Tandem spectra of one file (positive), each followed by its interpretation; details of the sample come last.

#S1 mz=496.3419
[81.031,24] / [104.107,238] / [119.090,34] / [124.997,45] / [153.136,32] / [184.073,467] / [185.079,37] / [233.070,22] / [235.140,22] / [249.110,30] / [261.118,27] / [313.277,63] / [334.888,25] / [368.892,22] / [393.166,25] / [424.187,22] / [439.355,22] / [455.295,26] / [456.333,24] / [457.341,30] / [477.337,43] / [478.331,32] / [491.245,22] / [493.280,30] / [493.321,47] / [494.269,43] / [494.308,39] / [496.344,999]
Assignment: Lipid: LPC 16:0 (C24H50NO7P, [M+H]+). tR 345 s.

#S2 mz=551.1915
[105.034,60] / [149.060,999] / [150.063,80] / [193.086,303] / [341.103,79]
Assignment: C30H31O10+; most likely C30H30O10 as [M+H]+. No structure assigned. Confidence 0.98. tR 352 s.
Candidates for C30H30O10 [M+H]+, with the chance of each: 22% O=C(OCCOCCOC(=O)c1ccccc1C(=O)OCCOCCOC(=O)c1ccccc1)c1ccccc1 (in silico); 78% other

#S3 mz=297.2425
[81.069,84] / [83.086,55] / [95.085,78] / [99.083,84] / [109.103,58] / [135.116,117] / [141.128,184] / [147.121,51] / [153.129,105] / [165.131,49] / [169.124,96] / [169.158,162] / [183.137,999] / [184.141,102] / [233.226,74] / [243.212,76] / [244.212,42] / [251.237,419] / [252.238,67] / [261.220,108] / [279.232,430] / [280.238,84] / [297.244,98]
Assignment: The ion is C18H33O3+. Confidence 1.00. tR 376 s.

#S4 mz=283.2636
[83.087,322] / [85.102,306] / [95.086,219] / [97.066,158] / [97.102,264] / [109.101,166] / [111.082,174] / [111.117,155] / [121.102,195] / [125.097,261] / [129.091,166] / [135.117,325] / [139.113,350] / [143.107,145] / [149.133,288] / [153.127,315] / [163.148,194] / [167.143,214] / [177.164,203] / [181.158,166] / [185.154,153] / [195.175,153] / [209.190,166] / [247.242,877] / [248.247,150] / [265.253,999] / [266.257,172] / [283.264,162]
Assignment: The ion is C18H35O2+. Confidence 1.00. tR 381 s.

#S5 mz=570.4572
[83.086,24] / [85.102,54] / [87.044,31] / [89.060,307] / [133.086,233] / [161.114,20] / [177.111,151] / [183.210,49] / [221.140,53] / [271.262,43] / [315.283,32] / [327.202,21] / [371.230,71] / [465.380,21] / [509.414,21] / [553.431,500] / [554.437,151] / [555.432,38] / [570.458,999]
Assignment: C29H64NO9+; most likely C29H60O9 as [M+NH4]+. No structure assigned. Likely class: Organooxygen compounds. Confidence 0.96. tR 393 s.
Candidates for C29H60O9 [M+NH4]+, with the chance of each: 33% CCCCCCCCCCCCCOCCOCCOCCOCCOCCOCCOCCOCCO; 7% CC(C)CCCCCCCCCCOCCOCCOCCOCCOCCOCCOCCOCCO; 60% other

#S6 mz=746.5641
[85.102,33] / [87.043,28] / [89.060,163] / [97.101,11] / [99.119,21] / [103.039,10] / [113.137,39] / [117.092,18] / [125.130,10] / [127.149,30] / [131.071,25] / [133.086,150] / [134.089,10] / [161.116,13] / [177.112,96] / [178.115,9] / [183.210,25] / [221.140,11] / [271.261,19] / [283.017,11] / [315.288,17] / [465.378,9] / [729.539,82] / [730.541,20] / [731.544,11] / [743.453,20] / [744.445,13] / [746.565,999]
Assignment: Fragment formulas: 133.086 C6H13O3+, 89.060 C4H9O2+. C37H80NO13+; most likely C37H76O13 as [M+NH4]+. No structure assigned. Confidence 0.94. tR 394 s.
Candidates for C37H76O13 [M+NH4]+, with the chance of each: 34% CCCCCCCCCCCCCOCCOCCOCCOCCOCCOCCOCCOCCOCCOCCOCCOCCO; 6% CC(C)CCCCCCCCCCOCCOCCOCCOCCOCCOCCOCCOCCOCCOCCOCCOCCO; 60% other

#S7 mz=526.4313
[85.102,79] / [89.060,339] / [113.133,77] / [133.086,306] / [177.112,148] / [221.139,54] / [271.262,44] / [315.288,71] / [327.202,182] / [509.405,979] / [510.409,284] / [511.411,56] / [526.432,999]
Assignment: Main product ions: 509.405 C27H57O8+, 327.202 C14H31O8+, 271.262 C17H35O2+, 113.133 C8H17+, 85.102 C6H13+. C27H60NO8+; most likely C27H56O8 as [M+NH4]+. No structure assigned. Confidence 0.92. tR 398 s.
Candidates for C27H56O8 [M+NH4]+, with the chance of each: 23% CCCCCCCCCCCCCOCCOCCOCCOCCOCCOCCOCCO; 16% CC(C)CCCCCCCCCCOCCOCCOCCOCCOCCOCCOCCO; 61% other

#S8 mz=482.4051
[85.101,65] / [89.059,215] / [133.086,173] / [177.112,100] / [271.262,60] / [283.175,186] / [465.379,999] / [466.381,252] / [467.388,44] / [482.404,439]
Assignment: C25H56NO7+; most likely C25H52O7 as [M+NH4]+. No structure assigned. Likely class: Organooxygen compounds. Confidence 0.90. tR 399 s.
Candidates for C25H52O7 [M+NH4]+, with the chance of each: 33% CCCCCCCCCCCCCOCCOCCOCCOCCOCCOCCO; 15% CC(C)CCCCCCCCCCOCCOCCOCCOCCOCCOCCO; 52% other

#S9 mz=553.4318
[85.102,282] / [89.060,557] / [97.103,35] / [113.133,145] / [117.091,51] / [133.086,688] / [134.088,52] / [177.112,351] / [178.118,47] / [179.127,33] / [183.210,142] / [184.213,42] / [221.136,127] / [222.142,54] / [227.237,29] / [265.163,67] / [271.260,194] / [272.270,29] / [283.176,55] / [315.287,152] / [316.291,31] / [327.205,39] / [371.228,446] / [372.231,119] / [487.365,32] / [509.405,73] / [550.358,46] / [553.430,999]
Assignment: C29H61O9+; most likely C29H60O9 as [M+H]+. No structure assigned. Confidence 0.97. tR 405 s.
Candidates for C29H60O9 [M+H]+, with the chance of each: 36% CCCCCCCCCCCCCOCCOCCOCCOCCOCCOCCOCCOCCO; 5% CC(C)CCCCCCCCCCOCCOCCOCCOCCOCCOCCOCCOCCO; 59% other

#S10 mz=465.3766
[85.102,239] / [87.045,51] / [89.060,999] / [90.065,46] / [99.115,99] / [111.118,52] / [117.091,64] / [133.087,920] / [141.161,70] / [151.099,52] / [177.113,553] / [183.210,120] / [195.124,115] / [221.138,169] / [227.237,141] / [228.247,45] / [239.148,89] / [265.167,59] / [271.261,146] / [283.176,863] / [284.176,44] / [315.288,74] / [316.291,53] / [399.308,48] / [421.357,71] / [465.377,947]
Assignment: C25H53O7+; most likely C25H52O7 as [M+H]+. No structure assigned. Confidence 0.98. tR 406 s.
Candidates for C25H52O7 [M+H]+, with the chance of each: 34% CCCCCCCCCCCCCOCCOCCOCCOCCOCCOCCO; 13% CC(C)CCCCCCCCCCOCCOCCOCCOCCOCCOCCO; 53% other

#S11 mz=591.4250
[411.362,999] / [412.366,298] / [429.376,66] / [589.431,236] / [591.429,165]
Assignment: C35H59O7+; most likely C35H58O7 as [M+H]+. No structure assigned. Confidence 0.92. tR 429 s.
Candidates for C35H58O7 [M+H]+, with the chance of each: 47% CCC(CCC(C)C1CCC2C3C(=O)C=C4CC(OC5OC(CO)C(O)C(O)C5O)CCC4(C)C3CCC12C)C(C)C; 53% other

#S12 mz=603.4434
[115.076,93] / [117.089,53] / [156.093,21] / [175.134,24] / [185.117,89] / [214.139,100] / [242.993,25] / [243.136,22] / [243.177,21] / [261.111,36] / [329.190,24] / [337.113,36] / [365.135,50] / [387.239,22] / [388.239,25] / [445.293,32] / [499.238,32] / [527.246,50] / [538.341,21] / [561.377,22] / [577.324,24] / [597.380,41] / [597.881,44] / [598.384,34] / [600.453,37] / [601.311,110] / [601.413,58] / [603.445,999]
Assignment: Not annotated. tR 451 s.

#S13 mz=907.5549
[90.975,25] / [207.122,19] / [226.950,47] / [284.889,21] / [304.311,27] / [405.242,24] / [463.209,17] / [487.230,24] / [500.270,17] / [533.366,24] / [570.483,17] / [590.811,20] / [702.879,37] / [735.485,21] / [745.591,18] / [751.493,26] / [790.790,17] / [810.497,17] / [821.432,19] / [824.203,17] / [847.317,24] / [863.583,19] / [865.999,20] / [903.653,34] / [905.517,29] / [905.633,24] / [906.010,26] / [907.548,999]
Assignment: Unassigned. tR 460 s.

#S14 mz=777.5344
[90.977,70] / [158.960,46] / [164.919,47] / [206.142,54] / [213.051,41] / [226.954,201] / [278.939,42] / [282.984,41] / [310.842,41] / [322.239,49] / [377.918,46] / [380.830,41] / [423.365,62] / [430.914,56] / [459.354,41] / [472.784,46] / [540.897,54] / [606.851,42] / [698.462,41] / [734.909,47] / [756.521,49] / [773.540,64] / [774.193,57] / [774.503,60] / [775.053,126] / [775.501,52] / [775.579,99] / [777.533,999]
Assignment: Unknown. tR 551 s.

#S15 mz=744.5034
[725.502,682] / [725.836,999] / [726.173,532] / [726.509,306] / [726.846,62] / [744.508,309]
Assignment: No confident match or formula. tR 651 s.

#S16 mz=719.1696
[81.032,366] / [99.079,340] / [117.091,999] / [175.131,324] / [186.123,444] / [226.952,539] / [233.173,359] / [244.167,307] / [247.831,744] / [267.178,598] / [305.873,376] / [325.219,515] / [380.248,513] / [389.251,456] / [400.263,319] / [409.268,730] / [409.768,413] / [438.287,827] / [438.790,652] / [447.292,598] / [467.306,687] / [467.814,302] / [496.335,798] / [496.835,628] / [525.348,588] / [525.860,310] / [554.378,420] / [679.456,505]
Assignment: Not annotated. tR 657 s.

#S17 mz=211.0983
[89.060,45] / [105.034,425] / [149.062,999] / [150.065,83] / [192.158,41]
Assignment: No confident match or formula. tR 683 s.

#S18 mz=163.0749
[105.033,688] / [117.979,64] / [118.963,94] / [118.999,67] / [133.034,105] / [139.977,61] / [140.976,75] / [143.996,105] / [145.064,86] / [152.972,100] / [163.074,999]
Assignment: C10H11O2+; most likely C10H10O2 as [M+H]+. No structure assigned. Confidence 0.97. tR 724 s.
Candidates for C10H10O2 [M+H]+, with the chance of each: 44% Benzoylacetone, CC(=O)CC(=O)c1ccccc1; 11% 1-ethyl-3-phenyl-2,4-dioxabicyclo[1.1.0]butane, CCC12OC1(c1ccccc1)O2; 8% Allyl benzoate, C=CCOC(=O)c1ccccc1; 37% other

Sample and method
Organism or sample type: Homo sapiens
Instrument: maXis
This injection: material: feces
Dataset: Danone fermentation study
